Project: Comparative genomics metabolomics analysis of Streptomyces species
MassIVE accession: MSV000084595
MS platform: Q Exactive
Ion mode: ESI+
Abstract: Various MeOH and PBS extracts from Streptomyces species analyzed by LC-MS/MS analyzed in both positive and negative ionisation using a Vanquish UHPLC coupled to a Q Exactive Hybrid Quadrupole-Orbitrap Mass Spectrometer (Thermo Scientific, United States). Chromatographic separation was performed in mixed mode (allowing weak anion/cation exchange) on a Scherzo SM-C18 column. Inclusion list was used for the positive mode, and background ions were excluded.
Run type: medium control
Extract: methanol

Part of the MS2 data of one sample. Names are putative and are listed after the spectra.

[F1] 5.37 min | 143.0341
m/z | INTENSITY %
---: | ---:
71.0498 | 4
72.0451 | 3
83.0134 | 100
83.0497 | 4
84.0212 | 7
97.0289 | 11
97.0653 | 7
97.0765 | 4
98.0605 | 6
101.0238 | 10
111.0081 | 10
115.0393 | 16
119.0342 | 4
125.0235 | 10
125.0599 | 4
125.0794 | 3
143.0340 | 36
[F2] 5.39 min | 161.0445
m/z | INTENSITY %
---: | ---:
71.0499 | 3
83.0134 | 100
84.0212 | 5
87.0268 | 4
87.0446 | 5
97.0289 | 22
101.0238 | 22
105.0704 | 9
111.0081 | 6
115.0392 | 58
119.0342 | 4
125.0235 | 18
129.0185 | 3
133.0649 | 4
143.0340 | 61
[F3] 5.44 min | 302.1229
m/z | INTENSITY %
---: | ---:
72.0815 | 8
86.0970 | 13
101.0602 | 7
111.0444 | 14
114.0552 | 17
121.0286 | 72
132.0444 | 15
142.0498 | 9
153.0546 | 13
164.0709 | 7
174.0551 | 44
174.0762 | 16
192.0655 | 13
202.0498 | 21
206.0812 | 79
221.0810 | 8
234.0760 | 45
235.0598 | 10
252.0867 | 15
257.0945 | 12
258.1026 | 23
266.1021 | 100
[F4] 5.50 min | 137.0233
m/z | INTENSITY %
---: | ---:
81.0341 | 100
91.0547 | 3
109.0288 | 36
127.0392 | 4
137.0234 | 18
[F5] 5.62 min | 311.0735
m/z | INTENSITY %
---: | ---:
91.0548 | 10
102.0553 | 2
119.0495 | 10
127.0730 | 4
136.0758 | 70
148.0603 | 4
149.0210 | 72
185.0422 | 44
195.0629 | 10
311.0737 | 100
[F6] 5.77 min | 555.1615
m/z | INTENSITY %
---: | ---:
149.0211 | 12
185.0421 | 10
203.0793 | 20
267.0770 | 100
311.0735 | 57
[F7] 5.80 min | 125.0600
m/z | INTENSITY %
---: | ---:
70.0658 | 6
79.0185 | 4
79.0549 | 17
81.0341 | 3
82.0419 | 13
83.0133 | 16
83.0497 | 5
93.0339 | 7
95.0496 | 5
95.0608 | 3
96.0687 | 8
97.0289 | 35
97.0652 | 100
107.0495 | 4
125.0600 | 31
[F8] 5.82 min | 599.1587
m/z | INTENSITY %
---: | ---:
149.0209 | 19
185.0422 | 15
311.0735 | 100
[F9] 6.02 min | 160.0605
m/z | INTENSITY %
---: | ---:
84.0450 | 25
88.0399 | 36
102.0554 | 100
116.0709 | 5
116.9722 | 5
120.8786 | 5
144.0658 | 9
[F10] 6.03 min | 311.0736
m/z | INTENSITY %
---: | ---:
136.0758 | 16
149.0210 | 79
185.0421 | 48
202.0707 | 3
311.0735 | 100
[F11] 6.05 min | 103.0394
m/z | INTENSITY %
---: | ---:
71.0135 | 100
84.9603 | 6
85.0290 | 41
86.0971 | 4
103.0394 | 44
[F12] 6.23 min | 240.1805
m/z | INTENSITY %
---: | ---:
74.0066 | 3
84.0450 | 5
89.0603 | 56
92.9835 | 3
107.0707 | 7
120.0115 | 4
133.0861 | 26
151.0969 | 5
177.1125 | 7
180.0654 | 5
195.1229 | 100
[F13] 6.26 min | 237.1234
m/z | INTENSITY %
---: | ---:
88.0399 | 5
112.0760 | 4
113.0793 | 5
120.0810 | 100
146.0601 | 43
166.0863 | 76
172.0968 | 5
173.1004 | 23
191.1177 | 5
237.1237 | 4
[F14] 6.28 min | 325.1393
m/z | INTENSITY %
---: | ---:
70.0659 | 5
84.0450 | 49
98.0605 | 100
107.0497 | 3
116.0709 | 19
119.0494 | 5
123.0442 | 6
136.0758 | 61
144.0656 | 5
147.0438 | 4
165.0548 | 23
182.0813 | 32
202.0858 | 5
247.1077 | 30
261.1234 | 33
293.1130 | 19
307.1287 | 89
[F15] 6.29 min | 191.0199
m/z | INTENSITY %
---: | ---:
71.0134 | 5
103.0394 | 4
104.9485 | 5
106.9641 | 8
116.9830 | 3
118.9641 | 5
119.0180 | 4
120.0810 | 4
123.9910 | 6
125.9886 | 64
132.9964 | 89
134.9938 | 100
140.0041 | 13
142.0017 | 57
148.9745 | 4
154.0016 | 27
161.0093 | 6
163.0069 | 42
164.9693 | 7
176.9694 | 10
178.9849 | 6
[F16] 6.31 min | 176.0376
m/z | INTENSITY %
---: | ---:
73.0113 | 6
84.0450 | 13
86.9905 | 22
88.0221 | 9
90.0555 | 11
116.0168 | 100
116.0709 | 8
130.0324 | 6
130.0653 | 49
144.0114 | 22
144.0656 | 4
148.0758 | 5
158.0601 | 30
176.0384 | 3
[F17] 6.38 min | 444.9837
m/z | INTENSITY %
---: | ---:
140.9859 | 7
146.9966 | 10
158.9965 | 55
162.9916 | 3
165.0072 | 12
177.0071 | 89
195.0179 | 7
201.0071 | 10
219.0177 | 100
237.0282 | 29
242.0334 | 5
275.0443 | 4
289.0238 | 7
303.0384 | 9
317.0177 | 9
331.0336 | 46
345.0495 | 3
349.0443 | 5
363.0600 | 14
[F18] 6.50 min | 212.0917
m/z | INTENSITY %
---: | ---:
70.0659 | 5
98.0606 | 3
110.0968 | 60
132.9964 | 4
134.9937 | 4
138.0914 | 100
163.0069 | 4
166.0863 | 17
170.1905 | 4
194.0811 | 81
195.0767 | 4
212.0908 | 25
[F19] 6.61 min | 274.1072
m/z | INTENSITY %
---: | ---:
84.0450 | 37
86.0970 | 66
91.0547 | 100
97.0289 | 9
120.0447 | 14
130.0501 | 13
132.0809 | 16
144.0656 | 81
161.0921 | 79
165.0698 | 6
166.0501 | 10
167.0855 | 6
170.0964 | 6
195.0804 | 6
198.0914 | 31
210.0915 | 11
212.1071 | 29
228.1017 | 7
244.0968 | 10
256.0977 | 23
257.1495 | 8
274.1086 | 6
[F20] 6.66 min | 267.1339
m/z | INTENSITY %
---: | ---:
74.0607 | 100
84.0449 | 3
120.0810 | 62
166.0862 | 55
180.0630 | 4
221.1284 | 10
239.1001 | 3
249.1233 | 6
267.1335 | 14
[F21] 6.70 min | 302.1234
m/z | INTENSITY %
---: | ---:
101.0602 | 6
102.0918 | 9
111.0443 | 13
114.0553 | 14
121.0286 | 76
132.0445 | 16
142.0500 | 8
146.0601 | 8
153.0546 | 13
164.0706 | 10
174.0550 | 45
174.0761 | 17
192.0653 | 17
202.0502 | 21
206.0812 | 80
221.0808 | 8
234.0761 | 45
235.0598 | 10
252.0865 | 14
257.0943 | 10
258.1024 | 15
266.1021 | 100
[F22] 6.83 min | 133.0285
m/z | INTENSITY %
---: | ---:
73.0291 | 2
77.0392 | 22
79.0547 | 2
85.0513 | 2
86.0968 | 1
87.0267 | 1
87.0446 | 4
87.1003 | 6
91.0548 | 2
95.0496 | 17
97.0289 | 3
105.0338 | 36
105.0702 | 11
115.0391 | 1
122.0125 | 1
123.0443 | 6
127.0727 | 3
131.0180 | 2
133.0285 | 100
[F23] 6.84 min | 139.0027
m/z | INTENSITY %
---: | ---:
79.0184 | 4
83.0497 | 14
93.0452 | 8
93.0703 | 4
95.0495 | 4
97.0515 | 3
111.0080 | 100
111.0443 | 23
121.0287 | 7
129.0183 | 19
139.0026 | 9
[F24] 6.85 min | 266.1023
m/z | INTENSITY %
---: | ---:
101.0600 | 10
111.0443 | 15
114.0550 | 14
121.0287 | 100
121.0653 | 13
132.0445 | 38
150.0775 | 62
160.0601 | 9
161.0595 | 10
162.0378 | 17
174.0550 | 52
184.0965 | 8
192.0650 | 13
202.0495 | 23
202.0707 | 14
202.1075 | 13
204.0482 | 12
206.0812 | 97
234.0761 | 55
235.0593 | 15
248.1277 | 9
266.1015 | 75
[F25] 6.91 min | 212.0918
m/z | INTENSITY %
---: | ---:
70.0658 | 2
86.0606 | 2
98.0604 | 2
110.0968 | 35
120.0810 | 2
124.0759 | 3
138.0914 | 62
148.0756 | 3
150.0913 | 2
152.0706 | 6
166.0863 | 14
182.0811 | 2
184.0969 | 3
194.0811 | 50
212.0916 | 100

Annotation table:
F1 (143.0341): The ion is C6H7O4+.
Fragment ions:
83.0134 = C4H3O2+ (C2H4O2 lost)
97.0289 = C5H5O2+ (CH2O2 lost)
101.0238 = C4H5O3+ (C2H2O lost)
111.0081 = C5H3O3+ (CH4O lost)
115.0393 = C5H7O3+ (CO lost)
125.0235 = C6H5O3+ (H2O lost)
143.0340 = C6H7O4+ precursor
F2 (161.0445): The ion is C6H9O5+.
Fragment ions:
83.0134 = C4H3O2+ (C2H6O3 lost)
87.0446 = C4H7O2+ (C2H2O3 lost)
97.0289 = C5H5O2+ (CH2O2 + H2O lost)
101.0238 = C4H5O3+ (C2H4O2 lost)
111.0081 = C5H3O3+ (CH6O2 lost)
115.0392 = C5H7O3+ (CH2O2 lost)
125.0235 = C6H5O3+ (2 H2O lost)
143.0340 = C6H7O4+ (H2O lost)
F3 (302.1229): Likely formula C13H19NO7 ([M+H]+, ion C13H20NO7+). Likely class: Carboxylic acids and derivatives.
Fragment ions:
72.0815 = C4H10N+
86.0970 = C5H12N+
101.0602 = C5H9O2+
111.0444 = C6H7O2+ (C7H13NO5 lost)
114.0552 = C5H8NO2+ (C8H12O5 lost)
121.0286 = C7H5O2+ (C6H15NO5 lost)
132.0444 = C8H6NO+ (C5H14O6 lost)
142.0498 = C6H8NO3+ (C7H12O4 lost)
153.0546 = C8H9O3+ (C5H11NO4 lost)
164.0709 = C9H10NO2+ (C4H10O5 lost)
174.0551 = C10H8NO2+ (C3H12O5 lost)
174.0762 = C7H12NO4+ (C6H8O3 lost)
192.0655 = C10H10NO3+ (C3H10O4 lost)
202.0498 = C11H8NO3+ (C2H12O4 lost)
206.0812 = C11H12NO3+ (C2H8O4 lost)
221.0810 = C12H13O4+ (CH7NO3 lost)
234.0760 = C12H12NO4+ (CH8O3 lost)
235.0598 = C12H11O5+ (CH9NO2 lost)
252.0867 = C12H14NO5+ (CH6O2 lost)
266.1021 = C13H16NO5+ (2 H2O lost)
F4 (137.0233): The ion is C7H5O3+.
Fragment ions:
81.0341 = C5H5O+ (C2O2 lost)
109.0288 = C6H5O2+ (CO lost)
137.0234 = C7H5O3+ precursor
F5 (311.0735): Likely formula C12H16O8 ([M+Na]+, ion C12H16NaO8+).
Fragment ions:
91.0548 = C7H7+
119.0495 = C8H7O+ (C4H9NaO7 lost)
127.0730 = C5H12NaO2+ (C7H4O6 lost)
149.0210 = C6H6NaO3+ (C6H10O5 lost)
185.0422 = C6H10NaO5+ (C6H6O3 lost)
195.0629 = C8H12NaO4+ (C4H4O4 lost)
311.0737 = C12H16NaO8+ precursor
Structure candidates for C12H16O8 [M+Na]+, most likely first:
Glucosylisomaltol, CC(=O)c1occc1OC1OC(CO)C(O)C(O)C1O (0.10)
Cc1occc(=O)c1OC1OC(CO)C(O)C(O)C1O (0.09)
none of these (0.81)
F6 (555.1615): No confident match or formula.
F7 (125.0600): The ion is C7H9O2+.
Fragment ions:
79.0549 = C6H7+ (CH2O2 lost)
83.0133 = C4H3O2+ (C3H6 lost)
83.0497 = C5H7O+ (C2H2O lost)
93.0339 = C6H5O+ (CH4O lost)
95.0496 = C6H7O+ (CH2O lost)
97.0289 = C5H5O2+ (C2H4 lost)
97.0652 = C6H9O+ (CO lost)
107.0495 = C7H7O+ (H2O lost)
125.0600 = C7H9O2+ precursor
F8 (599.1587): The ion is C24H32NaO16+.
Fragment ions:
149.0209 = C6H6NaO3+
185.0422 = C6H10NaO5+
311.0735 = C12H16NaO8+
F9 (160.0605): Likely formula C6H9NO4 ([M+H]+, ion C6H10NO4+).
Fragment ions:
84.0450 = C4H6NO+ (C2H4O3 lost)
88.0399 = C3H6NO2+ (C3H4O2 lost)
102.0554 = C4H8NO2+ (C2H2O2 lost)
116.0709 = C5H10NO2+ (CO2 lost)
F10 (311.0736): Likely formula C12H16O8 ([M+Na]+, ion C12H16NaO8+).
Fragment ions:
149.0210 = C6H6NaO3+ (C6H10O5 lost)
185.0421 = C6H10NaO5+ (C6H6O3 lost)
311.0735 = C12H16NaO8+ precursor
Structure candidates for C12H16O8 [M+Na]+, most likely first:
Glucosylisomaltol, CC(=O)c1occc1OC1OC(CO)C(O)C(O)C1O (0.10)
Cc1occc(=O)c1OC1OC(CO)C(O)C(O)C1O (0.09)
none of these (0.81)
F11 (103.0394): Likely formula C4H6O3 ([M+H]+, ion C4H7O3+).
Fragment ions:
71.0135 = C3H3O2+ (CH4O lost)
85.0290 = C4H5O2+ (H2O lost)
103.0394 = C4H7O3+ precursor
Structure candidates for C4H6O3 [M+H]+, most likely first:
Methyl 3-oxopropanoate, COC(=O)CC=O (0.10)
Acetoacetic acid, CC(=O)CC(=O)O (0.03)
none of these (0.87)
F12 (240.1805): Likely formula C10H22O5 ([M+NH4]+, ion C10H26NO5+). Likely class: Organooxygen compounds.
Fragment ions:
89.0603 = C4H9O2+ (C6H17NO3 lost)
107.0707 = C4H11O3+ (C6H15NO2 lost)
151.0969 = C6H15O4+ (C4H11NO lost)
177.1125 = C8H17O4+ (C2H9NO lost)
195.1229 = C8H19O5+ (C2H7N lost)
Structure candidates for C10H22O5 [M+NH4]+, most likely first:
3,6,9,12-Tetraoxatetradecan-1-ol, CCOCCOCCOCCOCCO (0.43)
none of these (0.57)
F13 (237.1234): Likely formula C12H16N2O3 ([M+H]+, ion C12H17N2O3+). Likely class: Carboxylic acids and derivatives.
Fragment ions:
88.0399 = C3H6NO2+ (C9H11NO lost)
120.0810 = C8H10N+ (C4H7NO3 lost)
146.0601 = C9H8NO+ (C3H9NO2 lost)
166.0863 = C9H12NO2+ (C3H5NO lost)
172.0968 = C8H14NO3+ (C4H3N lost)
191.1177 = C11H15N2O+ (CH2O2 lost)
237.1237 = C12H17N2O3+ precursor
Structure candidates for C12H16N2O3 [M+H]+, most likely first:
Ala-phe, CC(N)C(=O)NC(Cc1ccccc1)C(=O)O (0.29)
none of these (0.71)
F14 (325.1393): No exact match. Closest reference: alpha-Glutamyl-Tyrosine, NC(CCC(=O)O)C(O)=NC(Cc1ccc(O)cc1)C(=O)O ([M+H]+ 311.1238), shifted by +14.0157 (+CH2). 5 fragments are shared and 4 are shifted. Ion C15H21N2O6+, neutral C15H20N2O6. Treat the relationship as a lead only.
Fragment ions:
84.0450 = C4H6NO+
98.0605 = C5H8NO+
116.0709 = C5H10NO2+
136.0758 = C8H10NO+ (C7H11NO5 lost)
165.0548 = C9H9O3+ (C6H12N2O3 lost)
182.0813 = C9H12NO3+ (C6H9NO3 lost)
202.0858 = C12H12NO2+ (C3H9NO4 lost)
247.1077 = C13H15N2O3+ (C2H6O3 lost)
261.1234 = C14H17N2O3+ (CH2O2 + H2O lost)
293.1130 = C14H17N2O5+ (CH4O lost)
307.1287 = C15H19N2O5+ (H2O lost)
F15 (191.0199): Unassigned.
F16 (176.0376): Likely formula C6H9NO3S ([M+H]+, ion C6H10NO3S+).
Fragment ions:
73.0113 = C3H5S+ (C3H5NO3 lost)
84.0450 = C4H6NO+ (C2H4O2S lost)
86.9905 = C3H3OS+ (C3H7NO2 lost)
88.0221 = C3H6NS+ (C3H4O3 lost)
90.0555 = C3H8NO2+ (C3H2OS lost)
116.0168 = C4H6NOS+ (C2H4O2 lost)
116.0709 = C5H10NO2+ (COS lost)
130.0324 = C5H8NOS+ (CH2O2 lost)
144.0114 = C5H6NO2S+ (CH4O lost)
144.0656 = C6H10NO3+ (S lost)
176.0384 = C6H10NO3S+ precursor
F17 (444.9837): Unknown.
F18 (212.0917): Likely formula C10H13NO4 ([M+H]+, ion C10H14NO4+).
Fragment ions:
70.0659 = C4H8N+ (C6H6O4 lost)
110.0968 = C7H12N+ (C3H2O4 lost)
138.0914 = C8H12NO+ (C2H2O3 lost)
166.0863 = C9H12NO2+ (CH2O2 lost)
194.0811 = C10H12NO3+ (H2O lost)
212.0908 = C10H14NO4+ precursor
F19 (274.1072): Likely formula C15H15NO4 ([M+H]+, ion C15H16NO4+).
Fragment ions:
84.0450 = C4H6NO+ (C11H10O3 lost)
91.0547 = C7H7+ (C8H9NO4 lost)
97.0289 = C5H5O2+ (C10H11NO2 lost)
120.0447 = C7H6NO+ (C8H10O3 lost)
130.0501 = C5H8NO3+ (C10H8O lost)
132.0809 = C9H10N+ (C6H6O4 lost)
144.0656 = C6H10NO3+ (C9H6O lost)
165.0698 = C13H9+ (C2H7NO4 lost)
166.0501 = C8H8NO3+ (C7H8O lost)
167.0855 = C13H11+ (C2H5NO4 lost)
170.0964 = C12H12N+ (C3H4O4 lost)
195.0804 = C14H11O+ (CH5NO3 lost)
198.0914 = C13H12NO+ (C2H4O3 lost)
210.0915 = C14H12NO+ (CH2O2 + H2O lost)
212.1071 = C14H14NO+ (CH2O3 lost)
228.1017 = C14H14NO2+ (CH2O2 lost)
244.0968 = C14H14NO3+ (CH2O lost)
256.0977 = C15H14NO3+ (H2O lost)
274.1086 = C15H16NO4+ precursor
F20 (267.1339): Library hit: H-Thr-Phe-OH; C13H18N2O4; [M+H]+; CC(O)C(N)C(=O)NC(Cc1ccccc1)C(=O)O. Compound class: Organic acids and derivatives / Carboxylic acids and derivatives.
Fragment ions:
74.0607 = C3H8NO+ (C10H11NO3 lost)
84.0449 = C4H6NO+ (C9H13NO3 lost)
120.0810 = C8H10N+ phenylalanine immonium
166.0862 = C9H12NO2+ (C4H7NO2 lost)
221.1284 = C12H17N2O2+ (CH2O2 lost)
249.1233 = C13H17N2O3+ (H2O lost)
267.1335 = C13H19N2O4+ precursor
F21 (302.1234): Likely formula C13H19NO7 ([M+H]+, ion C13H20NO7+).
Fragment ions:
101.0602 = C5H9O2+
102.0918 = C5H12NO+
111.0443 = C6H7O2+ (C7H13NO5 lost)
114.0553 = C5H8NO2+ (C8H12O5 lost)
121.0286 = C7H5O2+ (C6H15NO5 lost)
132.0445 = C8H6NO+ (C5H14O6 lost)
142.0500 = C6H8NO3+ (C7H12O4 lost)
146.0601 = C9H8NO+ (C4H12O6 lost)
153.0546 = C8H9O3+ (C5H11NO4 lost)
164.0706 = C9H10NO2+ (C4H10O5 lost)
174.0550 = C10H8NO2+ (C3H12O5 lost)
174.0761 = C7H12NO4+ (C6H8O3 lost)
192.0653 = C10H10NO3+ (C3H10O4 lost)
202.0502 = C11H8NO3+ (C2H12O4 lost)
206.0812 = C11H12NO3+ (C2H8O4 lost)
221.0808 = C12H13O4+ (CH7NO3 lost)
234.0761 = C12H12NO4+ (CH8O3 lost)
235.0598 = C12H11O5+ (CH9NO2 lost)
252.0865 = C12H14NO5+ (CH6O2 lost)
266.1021 = C13H16NO5+ (2 H2O lost)
F22 (133.0285): The ion is C8H5O2+. Possibly formed in the source.
Fragment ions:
77.0392 = C6H5+ (C2O2 lost)
105.0338 = C7H5O+ (CO lost)
133.0285 = C8H5O2+ precursor
F23 (139.0027): The ion is C6H3O4+.
Fragment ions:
111.0080 = C5H3O3+ (CO lost)
139.0026 = C6H3O4+ precursor
Structure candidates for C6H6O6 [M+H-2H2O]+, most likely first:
Aconitic acid, O=C(O)C=C(CC(=O)O)C(=O)O (0.30)
none of these (0.70)
F24 (266.1023): The ion is C13H16NO5+.
Fragment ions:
101.0600 = C5H9O2+ (C8H7NO3 lost)
111.0443 = C6H7O2+ (C7H9NO3 lost)
114.0550 = C5H8NO2+ (C8H8O3 lost)
121.0287 = C7H5O2+ (C6H11NO3 lost)
121.0653 = C8H9O+ (C5H7NO4 lost)
132.0445 = C8H6NO+ (C5H10O4 lost)
160.0601 = C6H10NO4+ (C7H6O lost)
161.0595 = C10H9O2+ (C3H7NO3 lost)
174.0550 = C10H8NO2+ (C3H8O3 lost)
184.0965 = C9H14NO3+ (C4H2O2 lost)
192.0650 = C10H10NO3+ (C3H6O2 lost)
202.0495 = C11H8NO3+ (C2H8O2 lost)
202.0707 = C8H12NO5+ (C5H4 lost)
206.0812 = C11H12NO3+ (C2H4O2 lost)
234.0761 = C12H12NO4+ (CH4O lost)
266.1015 = C13H16NO5+ precursor
F25 (212.0918): Likely formula C10H13NO4 ([M+H]+, ion C10H14NO4+).
Fragment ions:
110.0968 = C7H12N+ (C3H2O4 lost)
124.0759 = C7H10NO+ (C3H4O3 lost)
138.0914 = C8H12NO+ (C2H2O3 lost)
148.0756 = C9H10NO+ (CH2O2 + H2O lost)
152.0706 = C8H10NO2+ (C2H4O2 lost)
166.0863 = C9H12NO2+ (CH2O2 lost)
184.0969 = C9H14NO3+ (CO lost)
194.0811 = C10H12NO3+ (H2O lost)
212.0916 = C10H14NO4+ precursor
